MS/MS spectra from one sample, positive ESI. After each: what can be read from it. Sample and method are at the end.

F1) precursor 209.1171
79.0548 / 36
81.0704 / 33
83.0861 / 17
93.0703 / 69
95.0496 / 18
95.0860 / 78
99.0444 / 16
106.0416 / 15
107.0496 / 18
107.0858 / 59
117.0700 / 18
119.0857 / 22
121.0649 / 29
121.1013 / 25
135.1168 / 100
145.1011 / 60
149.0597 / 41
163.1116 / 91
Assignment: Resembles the [M+H]+ spectrum of Dihydroactinidiolide (CC1(C)CCCC2(C)OC(=O)C=C12, m/z 181.1223); the precursor differs by +CO. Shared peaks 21, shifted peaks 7. That gives C12H16O3 ([M+H]+). The formula is firmer than the structure. It comes off at 204 s.
Peak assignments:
- 79.0548 C6H7+
- 81.0704 C6H9+
- 93.0703 C7H9+
- 95.0496 C6H7O+
- 95.0860 C7H11+
- 107.0496 C7H7O+
- 107.0858 C8H11+
- 117.0700 C9H9+ (loss of C3H8O3)
- 119.0857 C9H11+ (loss of C3H6O3)
- 121.0649 C8H9O+ (loss of C4H8O2)
- 121.1013 C9H13+ (loss of C3H4O3)
- 135.1168 C10H15+ (loss of C2H2O3)
- 145.1011 C11H13+ (loss of CH2O2 + H2O)
- 149.0597 C9H9O2+ (loss of C3H8O)
- 163.1116 C11H15O+ (loss of CH2O2)

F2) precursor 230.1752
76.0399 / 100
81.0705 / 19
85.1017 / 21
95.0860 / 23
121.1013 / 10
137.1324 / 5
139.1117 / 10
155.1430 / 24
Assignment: [M+H]+ of C12H23NO3. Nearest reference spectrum Gly-C10:0, CCCCCCCCCC(=O)NCC(=O)O; the fit is partial, so an isomer is as likely. It comes off at 264 s.
Peak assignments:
- 76.0399 C2H6NO2+
- 81.0705 C6H9+
- 85.1017 C6H13+
- 95.0860 C7H11+
- 137.1324 C10H17+ (loss of C2H7NO3)
- 155.1430 C10H19O+ (loss of C2H5NO2)

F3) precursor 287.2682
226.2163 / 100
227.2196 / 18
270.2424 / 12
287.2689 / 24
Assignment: Likely formula C16H34N2O2 ([M+H]+, ion C16H35N2O2+). (p = 0.99). It comes off at 256 s.
Peak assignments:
- 226.2163 C14H28NO+ (loss of C2H7NO)
- 270.2424 C16H32NO2+ (loss of NH3)
- 287.2689 precursor
Possible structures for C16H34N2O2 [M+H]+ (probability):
- N-[2-(2-hydroxyethylamino)ethyl]dodecanamide, CCCCCCCCCCCC(=O)NCCNCCO (0.47)
- N-(2-aminoethyl)-N-(2-hydroxyethyl)dodecanamide, CCCCCCCCCCCC(=O)N(CCN)CCO (0.05)
- not listed (0.48)

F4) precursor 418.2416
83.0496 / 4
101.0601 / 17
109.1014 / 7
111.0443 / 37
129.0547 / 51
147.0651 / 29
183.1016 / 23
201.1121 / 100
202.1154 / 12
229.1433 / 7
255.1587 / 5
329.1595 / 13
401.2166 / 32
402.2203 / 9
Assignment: C20H32O8, [M+NH4]+: (AA-BD)2 cylic or an isomer (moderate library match). O=C1CCCCC(=O)OCCCCOC(=O)CCCCC(=O)OCCCCO1. It comes off at 287 s.
Peak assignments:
- 83.0496 C5H7O+
- 101.0601 C5H9O2+
- 111.0443 C6H7O2+
- 129.0547 C6H9O3+
- 147.0651 C6H11O4+
- 183.1016 C10H15O3+
- 201.1121 C10H17O4+
- 255.1587 C14H23O4+
- 401.2166 C20H33O8+ (loss of NH3)

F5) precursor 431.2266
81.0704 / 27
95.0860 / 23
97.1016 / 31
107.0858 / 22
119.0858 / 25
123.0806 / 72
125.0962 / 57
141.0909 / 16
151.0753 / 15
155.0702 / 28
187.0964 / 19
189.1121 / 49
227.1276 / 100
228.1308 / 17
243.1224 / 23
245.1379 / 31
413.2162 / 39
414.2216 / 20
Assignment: The ion is C21H35O9+. (p = 0.96). It comes off at 228 s.
Peak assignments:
- 81.0704 C6H9+
- 95.0860 C7H11+
- 97.1016 C7H13+
- 107.0858 C8H11+
- 119.0858 C9H11+
- 123.0806 C8H11O+
- 125.0962 C8H13O+
- 141.0909 C8H13O2+
- 151.0753 C9H11O2+
- 155.0702 C8H11O3+
- 187.0964 C9H15O4+
- 189.1121 C9H17O4+
- 227.1276 C12H19O4+
- 243.1224 C12H19O5+
- 245.1379 C12H21O5+
- 413.2162 C21H33O8+ (loss of H2O)

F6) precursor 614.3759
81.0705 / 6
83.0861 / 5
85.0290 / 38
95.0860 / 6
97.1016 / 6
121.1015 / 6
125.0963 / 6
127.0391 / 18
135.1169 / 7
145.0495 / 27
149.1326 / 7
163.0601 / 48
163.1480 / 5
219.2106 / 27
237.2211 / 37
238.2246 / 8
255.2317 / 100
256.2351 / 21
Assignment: Likely formula C28H52O13 ([M+NH4]+, ion C28H56NO13+). (p = 0.96). It comes off at 246 s.
Peak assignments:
- 81.0705 C6H9+
- 83.0861 C6H11+
- 85.0290 C4H5O2+
- 95.0860 C7H11+
- 97.1016 C7H13+
- 121.1015 C9H13+
- 125.0963 C8H13O+
- 127.0391 C6H7O3+
- 135.1169 C10H15+
- 145.0495 C6H9O4+
- 149.1326 C11H17+
- 163.0601 C6H11O5+
- 163.1480 C12H19+
- 219.2106 C16H27+
- 237.2211 C16H29O+
- 255.2317 C16H31O2+

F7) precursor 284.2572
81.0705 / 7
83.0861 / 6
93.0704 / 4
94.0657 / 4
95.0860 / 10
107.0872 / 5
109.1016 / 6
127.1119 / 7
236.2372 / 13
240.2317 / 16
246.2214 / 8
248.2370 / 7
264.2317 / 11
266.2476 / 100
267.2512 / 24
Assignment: The ion is C17H34NO2+. (p = 0.95). It comes off at 259 s.
Peak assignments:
- 81.0705 C6H9+
- 83.0861 C6H11+
- 93.0704 C7H9+
- 94.0657 C6H8N+
- 95.0860 C7H11+
- 109.1016 C8H13+
- 127.1119 C8H15O+
- 236.2372 C16H30N+ (loss of CH4O2)
- 240.2317 C15H30NO+ (loss of C2H4O)
- 248.2370 C17H30N+ (loss of 2 H2O)
- 266.2476 C17H32NO+ (loss of H2O)

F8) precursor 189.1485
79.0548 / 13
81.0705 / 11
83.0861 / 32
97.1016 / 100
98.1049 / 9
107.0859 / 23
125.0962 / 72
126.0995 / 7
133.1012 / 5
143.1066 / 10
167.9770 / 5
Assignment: Likely formula C10H20O3 ([M+H]+, ion C10H21O3+). Class: Fatty Acyls. (p = 0.99). It comes off at 220 s.
Peak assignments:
- 79.0548 C6H7+
- 81.0705 C6H9+
- 83.0861 C6H11+
- 97.1016 C7H13+ (loss of C3H8O3)
- 107.0859 C8H11+ (loss of C2H10O3)
- 125.0962 C8H13O+ (loss of C2H8O2)
- 143.1066 C8H15O2+ (loss of C2H6O)

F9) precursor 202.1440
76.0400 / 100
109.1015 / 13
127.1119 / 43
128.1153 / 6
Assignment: Level 2: Capryloylglycine | C10H19NO3 | [M+H]+ | CCCCCCCC(=O)NCC(=O)O Isomers are not excluded. It comes off at 211 s.
Peak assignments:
- 76.0400 C2H6NO2+
- 109.1015 C8H13+ (loss of C2H7NO3)
- 127.1119 C8H15O+ (*C(=O)CCCCCCC)

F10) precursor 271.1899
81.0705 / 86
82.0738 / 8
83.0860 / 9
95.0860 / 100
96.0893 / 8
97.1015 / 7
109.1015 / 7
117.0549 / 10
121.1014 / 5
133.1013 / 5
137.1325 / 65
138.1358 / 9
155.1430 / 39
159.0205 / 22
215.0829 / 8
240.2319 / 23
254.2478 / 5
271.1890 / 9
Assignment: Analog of FA 12:1;O; mass difference +56.0262, +C3H4O. (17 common, 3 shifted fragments) That gives C15H26O4 ([M+H]+). The formula is firmer than the structure. It comes off at 262 s.
Peak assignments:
- 81.0705 C6H9+
- 83.0860 C6H11+
- 95.0860 C7H11+
- 97.1015 C7H13+
- 109.1015 C8H13+
- 121.1014 C9H13+
- 133.1013 C10H13+
- 137.1325 C10H17+
- 155.1430 C10H19O+
- 271.1890 precursor

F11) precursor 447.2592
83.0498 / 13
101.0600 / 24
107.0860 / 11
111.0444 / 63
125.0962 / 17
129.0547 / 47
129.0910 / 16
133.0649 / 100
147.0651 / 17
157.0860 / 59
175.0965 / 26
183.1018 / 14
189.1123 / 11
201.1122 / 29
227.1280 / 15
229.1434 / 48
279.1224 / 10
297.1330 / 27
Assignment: Likely formula C22H38O9 ([M+H]+, ion C22H39O9+). (p = 0.96). It comes off at 281 s.
Peak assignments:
- 83.0498 C5H7O+
- 101.0600 C5H9O2+
- 107.0860 C8H11+
- 111.0444 C6H7O2+
- 125.0962 C8H13O+
- 129.0547 C6H9O3+
- 129.0910 C7H13O2+
- 133.0649 C9H9O+
- 147.0651 C6H11O4+
- 157.0860 C8H13O3+
- 175.0965 C8H15O4+
- 183.1018 C10H15O3+
- 189.1123 C9H17O4+
- 201.1122 C10H17O4+
- 227.1280 C12H19O4+
- 229.1434 C12H21O4+

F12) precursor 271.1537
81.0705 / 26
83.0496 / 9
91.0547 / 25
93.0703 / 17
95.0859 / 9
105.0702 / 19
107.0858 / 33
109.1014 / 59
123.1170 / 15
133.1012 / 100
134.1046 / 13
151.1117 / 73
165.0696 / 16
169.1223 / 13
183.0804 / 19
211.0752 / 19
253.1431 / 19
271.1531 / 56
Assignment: The ion is C14H23O5+. (p = 0.99). It comes off at 195 s.
Peak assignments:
- 81.0705 C6H9+
- 83.0496 C5H7O+
- 91.0547 C7H7+
- 93.0703 C7H9+
- 95.0859 C7H11+
- 105.0702 C8H9+
- 107.0858 C8H11+
- 109.1014 C8H13+
- 123.1170 C9H15+
- 133.1012 C10H13+
- 151.1117 C10H15O+
- 169.1223 C10H17O2+
- 183.0804 C13H11O+ (loss of CH12O4)
- 253.1431 C14H21O4+ (loss of H2O)
- 271.1531 precursor

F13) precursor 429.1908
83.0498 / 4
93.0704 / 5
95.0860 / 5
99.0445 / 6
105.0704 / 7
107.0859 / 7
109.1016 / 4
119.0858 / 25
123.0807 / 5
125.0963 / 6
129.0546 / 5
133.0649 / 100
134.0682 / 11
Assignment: The ion is C24H29O7+. (p = 0.93). It comes off at 267 s.
Peak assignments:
- 83.0498 C5H7O+
- 93.0704 C7H9+
- 95.0860 C7H11+
- 99.0445 C5H7O2+
- 105.0704 C8H9+
- 107.0859 C8H11+
- 109.1016 C8H13+
- 119.0858 C9H11+
- 123.0807 C8H11O+
- 125.0963 C8H13O+
- 129.0546 C6H9O3+
- 133.0649 C9H9O+

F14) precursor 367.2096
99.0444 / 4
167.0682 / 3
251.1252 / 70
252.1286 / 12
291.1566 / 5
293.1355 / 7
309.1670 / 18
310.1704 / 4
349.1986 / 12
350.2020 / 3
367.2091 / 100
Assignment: The ion is C18H32NaO6+. Another ion of the same compound would help confirm this. (p = 0.96). It comes off at 178 s.
Peak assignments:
- 99.0444 C5H7O2+
- 167.0682 C7H12NaO3+
- 251.1252 C12H20NaO4+
- 291.1566 C15H24NaO4+ (loss of C3H8O2)
- 293.1355 C14H22NaO5+ (loss of C4H10O)
- 309.1670 C15H26NaO5+ (loss of C3H6O)
- 349.1986 C18H30NaO5+ (loss of H2O)
- 367.2091 precursor

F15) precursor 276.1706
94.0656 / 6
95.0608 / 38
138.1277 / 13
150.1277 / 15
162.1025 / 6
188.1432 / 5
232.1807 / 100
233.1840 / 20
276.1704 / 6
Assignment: The ion is C15H22N3O2+. (p = 0.95). It comes off at 178 s.
Peak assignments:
- 94.0656 C6H8N+
- 95.0608 C5H7N2+
- 138.1277 C9H16N+
- 150.1277 C10H16N+
- 162.1025 C9H12N3+
- 188.1432 C13H18N+ (loss of C2H4N2O2)
- 232.1807 C14H22N3+ (loss of CO2)
- 276.1704 precursor
Possible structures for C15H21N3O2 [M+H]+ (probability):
- CCCCCc1cccn1C(Cc1cnc[nH]1)C(=O)O (in silico) (0.12)
- not listed (0.88)

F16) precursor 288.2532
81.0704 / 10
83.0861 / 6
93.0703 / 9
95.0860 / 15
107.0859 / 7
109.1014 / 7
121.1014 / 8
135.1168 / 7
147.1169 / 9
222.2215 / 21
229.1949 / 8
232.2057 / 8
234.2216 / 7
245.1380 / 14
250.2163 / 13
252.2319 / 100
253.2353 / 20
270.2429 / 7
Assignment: Likely formula C16H33NO3 ([M+H]+, ion C16H34NO3+). (p = 0.90). It comes off at 242 s.
Peak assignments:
- 81.0704 C6H9+
- 83.0861 C6H11+
- 93.0703 C7H9+
- 95.0860 C7H11+
- 107.0859 C8H11+
- 109.1014 C8H13+
- 121.1014 C9H13+
- 135.1168 C10H15+
- 147.1169 C11H15+
- 222.2215 C15H28N+ (loss of CH6O3)
- 234.2216 C16H28N+ (loss of 3 H2O)
- 252.2319 C16H30NO+ (loss of 2 H2O)
- 270.2429 C16H32NO2+ (loss of H2O)

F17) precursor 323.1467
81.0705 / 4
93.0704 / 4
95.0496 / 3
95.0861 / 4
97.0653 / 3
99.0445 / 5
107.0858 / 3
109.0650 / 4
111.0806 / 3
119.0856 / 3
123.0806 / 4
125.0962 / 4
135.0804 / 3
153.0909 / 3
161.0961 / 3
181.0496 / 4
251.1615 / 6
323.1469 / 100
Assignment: The ion is C15H24NaO6+. Another ion of the same compound would help confirm this. (p = 0.92). It comes off at 189 s.
Peak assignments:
- 81.0705 C6H9+
- 93.0704 C7H9+
- 95.0496 C6H7O+
- 95.0861 C7H11+
- 97.0653 C6H9O+
- 99.0445 C5H7O2+
- 107.0858 C8H11+
- 109.0650 C7H9O+
- 111.0806 C7H11O+
- 119.0856 C9H11+
- 123.0806 C8H11O+
- 125.0962 C8H13O+
- 135.0804 C9H11O+
- 153.0909 C9H13O2+
- 161.0961 C11H13O+
- 181.0496 C9H9O4+
- 251.1615 C13H24NaO3+ (loss of C2O3)
- 323.1469 precursor

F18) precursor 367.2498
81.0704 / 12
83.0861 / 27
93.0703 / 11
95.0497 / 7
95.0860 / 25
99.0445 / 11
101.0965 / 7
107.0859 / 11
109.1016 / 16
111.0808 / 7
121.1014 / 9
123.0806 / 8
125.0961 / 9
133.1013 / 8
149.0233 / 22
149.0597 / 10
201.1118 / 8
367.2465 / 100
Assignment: The ion is C21H35O5+. (p = 1.00). It comes off at 269 s.
Peak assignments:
- 81.0704 C6H9+
- 83.0861 C6H11+
- 93.0703 C7H9+
- 95.0497 C6H7O+
- 95.0860 C7H11+
- 99.0445 C5H7O2+
- 101.0965 C6H13O+
- 107.0859 C8H11+
- 109.1016 C8H13+
- 111.0808 C7H11O+
- 121.1014 C9H13+
- 123.0806 C8H11O+
- 125.0961 C8H13O+
- 133.1013 C10H13+
- 149.0233 C8H5O3+
- 149.0597 C9H9O2+
- 201.1118 C10H17O4+
- 367.2465 precursor

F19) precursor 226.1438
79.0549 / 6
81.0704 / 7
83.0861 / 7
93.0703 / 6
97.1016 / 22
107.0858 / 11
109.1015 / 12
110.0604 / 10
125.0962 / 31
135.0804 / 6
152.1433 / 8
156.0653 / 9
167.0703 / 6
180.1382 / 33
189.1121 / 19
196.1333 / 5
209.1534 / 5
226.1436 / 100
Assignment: Likely formula C12H19NO3 ([M+H]+, ion C12H20NO3+). (p = 0.87). It comes off at 238 s.
Peak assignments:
- 79.0549 C6H7+
- 81.0704 C6H9+
- 83.0861 C6H11+
- 93.0703 C7H9+
- 97.1016 C7H13+
- 107.0858 C8H11+
- 109.1015 C8H13+
- 110.0604 C6H8NO+
- 125.0962 C8H13O+
- 135.0804 C9H11O+ (loss of C3H9NO2)
- 152.1433 C10H18N+ (loss of C2H2O3)
- 156.0653 C7H10NO3+ (loss of C5H10)
- 167.0703 C9H11O3+ (loss of C3H9N)
- 180.1382 C11H18NO+ (loss of CH2O2)
- 196.1333 C11H18NO2+ (loss of CH2O)
- 226.1436 precursor

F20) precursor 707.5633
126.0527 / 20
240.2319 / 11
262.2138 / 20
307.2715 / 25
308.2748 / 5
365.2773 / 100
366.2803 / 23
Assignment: The ion is C38H76N4NaO6+. (p = 0.98). It comes off at 257 s.
Peak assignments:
- 126.0527 C4H9NNaO2+
- 240.2319 C15H30NO+

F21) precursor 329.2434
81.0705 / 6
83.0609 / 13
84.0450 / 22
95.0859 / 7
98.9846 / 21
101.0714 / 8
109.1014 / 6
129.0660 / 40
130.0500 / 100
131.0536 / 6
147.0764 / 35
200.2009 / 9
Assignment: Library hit: CCCCCCCCCCCC(=O)NC(CCC(N)=O)C(=O)O; C17H32N2O4; [M+H]+. The spectrum does not place double bonds or branches. It comes off at 279 s.
Peak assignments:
- 81.0705 C6H9+
- 83.0609 C4H7N2+
- 84.0450 C4H6NO+
- 95.0859 C7H11+
- 101.0714 C4H9N2O+
- 109.1014 C8H13+
- 129.0660 C5H9N2O2+
- 130.0500 C5H8NO3+
- 147.0764 C5H11N2O3+
- 200.2009 C12H26NO+

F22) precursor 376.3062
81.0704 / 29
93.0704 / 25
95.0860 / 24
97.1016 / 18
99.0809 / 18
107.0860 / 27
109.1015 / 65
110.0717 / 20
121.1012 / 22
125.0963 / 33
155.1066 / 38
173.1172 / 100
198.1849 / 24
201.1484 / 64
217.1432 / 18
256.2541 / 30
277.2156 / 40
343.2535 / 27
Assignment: The ion is C20H42NO5+. (p = 0.91). It comes off at 286 s.
Peak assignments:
- 81.0704 C6H9+
- 93.0704 C7H9+
- 95.0860 C7H11+
- 97.1016 C7H13+
- 99.0809 C6H11O+
- 107.0860 C8H11+
- 109.1015 C8H13+
- 121.1012 C9H13+
- 125.0963 C8H13O+
- 155.1066 C9H15O2+
- 173.1172 C9H17O3+
- 198.1849 C12H24NO+
- 201.1484 C11H21O3+
- 217.1432 C11H21O4+
- 277.2156 C18H29O2+ (loss of C2H13NO3)

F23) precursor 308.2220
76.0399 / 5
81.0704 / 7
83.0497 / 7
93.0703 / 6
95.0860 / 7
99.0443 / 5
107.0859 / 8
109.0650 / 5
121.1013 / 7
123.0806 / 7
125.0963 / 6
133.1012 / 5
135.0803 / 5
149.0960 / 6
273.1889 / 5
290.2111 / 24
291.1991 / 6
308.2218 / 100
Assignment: The ion is C18H30NO3+. (p = 0.98). It comes off at 207 s.
Peak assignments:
- 76.0399 C2H6NO2+
- 81.0704 C6H9+
- 83.0497 C5H7O+
- 93.0703 C7H9+
- 95.0860 C7H11+
- 99.0443 C5H7O2+
- 107.0859 C8H11+
- 109.0650 C7H9O+
- 121.1013 C9H13+
- 123.0806 C8H11O+
- 125.0963 C8H13O+
- 133.1012 C10H13+
- 135.0803 C9H11O+
- 149.0960 C10H13O+
- 290.2111 C18H28NO2+ (loss of H2O)
- 308.2218 precursor

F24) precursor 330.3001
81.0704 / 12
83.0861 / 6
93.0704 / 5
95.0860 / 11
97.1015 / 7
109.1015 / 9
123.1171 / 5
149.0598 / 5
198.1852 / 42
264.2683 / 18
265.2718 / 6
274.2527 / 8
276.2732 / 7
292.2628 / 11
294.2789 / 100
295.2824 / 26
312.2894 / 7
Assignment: Likely formula C19H39NO3 ([M+H]+, ion C19H40NO3+). (p = 0.91). It comes off at 288 s.
Peak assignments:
- 81.0704 C6H9+
- 83.0861 C6H11+
- 93.0704 C7H9+
- 95.0860 C7H11+
- 97.1015 C7H13+
- 109.1015 C8H13+
- 123.1171 C9H15+
- 198.1852 C12H24NO+
- 264.2683 C18H34N+ (loss of CH6O3)
- 294.2789 C19H36NO+ (loss of 2 H2O)
- 312.2894 C19H38NO2+ (loss of H2O)
Possible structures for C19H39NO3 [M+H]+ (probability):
- Penaresidin A, CCC(C)C(O)CCCCCCCCCCC1NC(CO)C1O (0.05)
- CCC(C)CC(O)CCCCCCCCCC1NC(CO)C1O (0.03)
- not listed (0.92)

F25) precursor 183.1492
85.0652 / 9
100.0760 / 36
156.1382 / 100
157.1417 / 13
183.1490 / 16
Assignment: The ion is C10H19N2O+. (p = 1.00). It comes off at 176 s.
Peak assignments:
- 85.0652 C5H9O+ (loss of C5H10N2)
- 100.0760 C5H10NO+ (loss of C5H9N)
- 156.1382 C9H18NO+ (loss of HCN)
- 183.1490 precursor

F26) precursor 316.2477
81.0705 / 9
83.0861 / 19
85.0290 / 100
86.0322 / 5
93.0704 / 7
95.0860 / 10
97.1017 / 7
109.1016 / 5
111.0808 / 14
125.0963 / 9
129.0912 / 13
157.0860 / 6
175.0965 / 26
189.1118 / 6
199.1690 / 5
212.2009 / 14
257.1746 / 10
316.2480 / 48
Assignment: acylcarnitine; CAR 10:0; C17H33NO4; [M+H]+. It comes off at 249 s.
Peak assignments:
- 81.0705 C6H9+
- 83.0861 C6H11+
- 85.0290 C4H5O2+
- 93.0704 C7H9+
- 95.0860 C7H11+
- 97.1017 C7H13+
- 109.1016 C8H13+
- 111.0808 C7H11O+
- 125.0963 C8H13O+
- 129.0912 C7H13O2+
- 157.0860 C8H13O3+
- 175.0965 C8H15O4+
- 189.1118 C9H17O4+
- 199.1690 C12H23O2+
- 212.2009 C13H26NO+
- 257.1746 C14H25O4+ (loss of C3H9N)
- 316.2480 precursor

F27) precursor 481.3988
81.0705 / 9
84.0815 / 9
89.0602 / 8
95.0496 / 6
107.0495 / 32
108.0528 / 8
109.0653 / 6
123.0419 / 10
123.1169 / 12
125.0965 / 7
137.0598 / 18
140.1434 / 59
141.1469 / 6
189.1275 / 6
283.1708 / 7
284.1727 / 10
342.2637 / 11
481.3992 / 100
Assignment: Likely formula C28H52N2O4 ([M+H]+, ion C28H53N2O4+). Class: Fatty Acyls. (p = 0.95). It comes off at 204 s.
Peak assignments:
- 81.0705 C6H9+
- 84.0815 C5H10N+
- 95.0496 C6H7O+
- 107.0495 C7H7O+
- 109.0653 C7H9O+
- 123.1169 C9H15+
- 125.0965 C8H13O+
- 137.0598 C8H9O2+
- 140.1434 C9H18N+
- 189.1275 C13H17O+
- 284.1727 C14H24N2O4+•
- 342.2637 C19H36NO4+
- 481.3992 precursor
Possible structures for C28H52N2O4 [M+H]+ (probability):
- Bis(2,2,6,6-tetramethyl-4-piperidyl)sebacate, CC1(C)CC(OC(=O)CCCCCCCCC(=O)OC2CC(C)(C)NC(C)(C)C2)CC(C)(C)N1 (0.16)
- CC1(C)CC(OC(=O)C(CCCCCCCC(=O)O)C2CC(C)(C)NC(C)(C)C2)CC(C)(C)N1 (0.04)
- bis(2,2,4,6-tetramethylpiperidin-4-yl) decanedioate, CC1CC(C)(OC(=O)CCCCCCCCC(=O)OC2(C)CC(C)NC(C)(C)C2)CC(C)(C)N1 (0.03)
- bis(2,2,6,6-tetramethylpiperidin-3-yl) decanedioate, CC1(C)CCC(OC(=O)CCCCCCCCC(=O)OC2CCC(C)(C)NC2(C)C)C(C)(C)N1 (0.03)
- not listed (0.74)

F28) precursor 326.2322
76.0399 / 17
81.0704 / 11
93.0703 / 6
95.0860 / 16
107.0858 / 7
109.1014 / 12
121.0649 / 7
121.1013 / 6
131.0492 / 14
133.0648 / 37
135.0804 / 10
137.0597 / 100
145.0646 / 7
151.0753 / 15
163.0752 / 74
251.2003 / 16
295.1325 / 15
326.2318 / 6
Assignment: The ion is C18H32NO4+. (p = 0.98). It comes off at 175 s.
Peak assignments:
- 81.0704 C6H9+
- 93.0703 C7H9+
- 95.0860 C7H11+
- 107.0858 C8H11+
- 109.1014 C8H13+
- 121.0649 C8H9O+
- 121.1013 C9H13+
- 131.0492 C9H7O+
- 133.0648 C9H9O+
- 135.0804 C9H11O+
- 137.0597 C8H9O2+
- 145.0646 C10H9O+
- 151.0753 C9H11O2+
- 163.0752 C10H11O2+
- 251.2003 C16H27O2+ (loss of C2H5NO2)
- 326.2318 precursor

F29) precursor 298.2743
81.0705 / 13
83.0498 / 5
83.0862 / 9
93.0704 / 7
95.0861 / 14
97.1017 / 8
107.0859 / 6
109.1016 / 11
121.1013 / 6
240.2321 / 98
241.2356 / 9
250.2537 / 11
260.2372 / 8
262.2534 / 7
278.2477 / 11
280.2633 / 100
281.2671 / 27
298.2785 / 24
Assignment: The ion is C18H36NO2+. (p = 1.00). It comes off at 274 s.
Peak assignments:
- 81.0705 C6H9+
- 83.0498 C5H7O+
- 83.0862 C6H11+
- 93.0704 C7H9+
- 95.0861 C7H11+
- 97.1017 C7H13+
- 107.0859 C8H11+
- 109.1016 C8H13+
- 121.1013 C9H13+
- 240.2321 C15H30NO+ (loss of C3H6O)
- 250.2537 C17H32N+ (loss of CH4O2)
- 262.2534 C18H32N+ (loss of 2 H2O)
- 280.2633 C18H34NO+ (loss of H2O)

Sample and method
Listed for the study as a whole: Homo sapiens, environmental samples
MS platform: Orbitrap (Q-Exactive)
Study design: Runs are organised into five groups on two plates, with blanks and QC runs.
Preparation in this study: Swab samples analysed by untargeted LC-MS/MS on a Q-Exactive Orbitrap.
Material: swab
MassIVE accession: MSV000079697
